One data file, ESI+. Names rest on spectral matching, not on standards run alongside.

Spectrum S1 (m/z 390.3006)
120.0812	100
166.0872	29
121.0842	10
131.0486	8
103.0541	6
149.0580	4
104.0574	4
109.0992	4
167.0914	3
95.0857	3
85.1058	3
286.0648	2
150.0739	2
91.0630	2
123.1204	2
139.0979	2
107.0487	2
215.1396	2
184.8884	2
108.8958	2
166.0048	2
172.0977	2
C24H39NO3, seen as [M+H]+. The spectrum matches Phe-C15:0, CCCCCCCCCCCCCCC(=O)NC(Cc1ccccc1)C(=O)O (MSI level 2). Chain, branch and double-bond positions are not determined. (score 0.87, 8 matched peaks). tR 488 s.
Peak formulas, by exact mass: m/z 166.0872 C9H12NO2+; m/z 149.0580 C9H9O2+; m/z 131.0486 C9H7O+; m/z 120.0812 C8H10N+; m/z 107.0487 C7H7O+; m/z 103.0541 C8H7+; m/z 95.0857 C7H11+

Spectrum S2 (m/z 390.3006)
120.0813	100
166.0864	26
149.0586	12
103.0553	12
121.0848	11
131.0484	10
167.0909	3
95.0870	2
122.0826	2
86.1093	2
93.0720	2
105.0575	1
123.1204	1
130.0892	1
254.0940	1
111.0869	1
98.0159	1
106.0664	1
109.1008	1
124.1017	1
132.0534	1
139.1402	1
Neutral formula C24H39NO3 ([M+H]+); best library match Phe-C15:0, SMILES C(CCCCC)CCCCCCCCC(=O)NC(Cc1ccccc1)C(=O)O. The spectrum does not place double bonds or branches. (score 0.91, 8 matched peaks). tR 489 s.
Peak formulas, by exact mass: m/z 166.0864 C9H12NO2+; m/z 149.0586 C9H9O2+; m/z 131.0484 C9H7O+; m/z 120.0813 C8H10N+; m/z 109.1008 C8H13+; m/z 103.0553 C8H7+; m/z 95.0870 C7H11+

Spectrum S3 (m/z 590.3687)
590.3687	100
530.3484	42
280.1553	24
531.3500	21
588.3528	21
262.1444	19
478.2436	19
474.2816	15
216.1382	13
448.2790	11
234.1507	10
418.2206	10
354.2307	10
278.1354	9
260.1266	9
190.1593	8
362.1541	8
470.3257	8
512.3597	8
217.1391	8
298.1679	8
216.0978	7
Unassigned. tR 511 s.

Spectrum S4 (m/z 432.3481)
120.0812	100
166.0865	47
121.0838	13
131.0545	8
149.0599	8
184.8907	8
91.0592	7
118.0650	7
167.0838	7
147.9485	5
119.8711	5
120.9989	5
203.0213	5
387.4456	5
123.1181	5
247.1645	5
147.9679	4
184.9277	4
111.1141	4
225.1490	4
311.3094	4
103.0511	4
Composition C27H46NO3+; not identified further. tR 549 s.
Peak formulas, by exact mass: m/z 225.1490 C13H21O3+; m/z 167.0838 C13H11+; m/z 166.0865 C9H12NO2+; m/z 149.0599 C9H9O2+; m/z 123.1181 C9H15+; m/z 120.0812 C8H10N+; m/z 118.0650 C8H8N+

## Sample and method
Source given for the study: environmental samples
Instrument: maXis
Preparation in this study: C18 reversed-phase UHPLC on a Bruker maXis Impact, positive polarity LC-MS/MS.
Setting: cave
Material: bacterial isolate
Study: Cave Bacteria Metabolic Profiling
Keywords: Cave Bacteria
Accession: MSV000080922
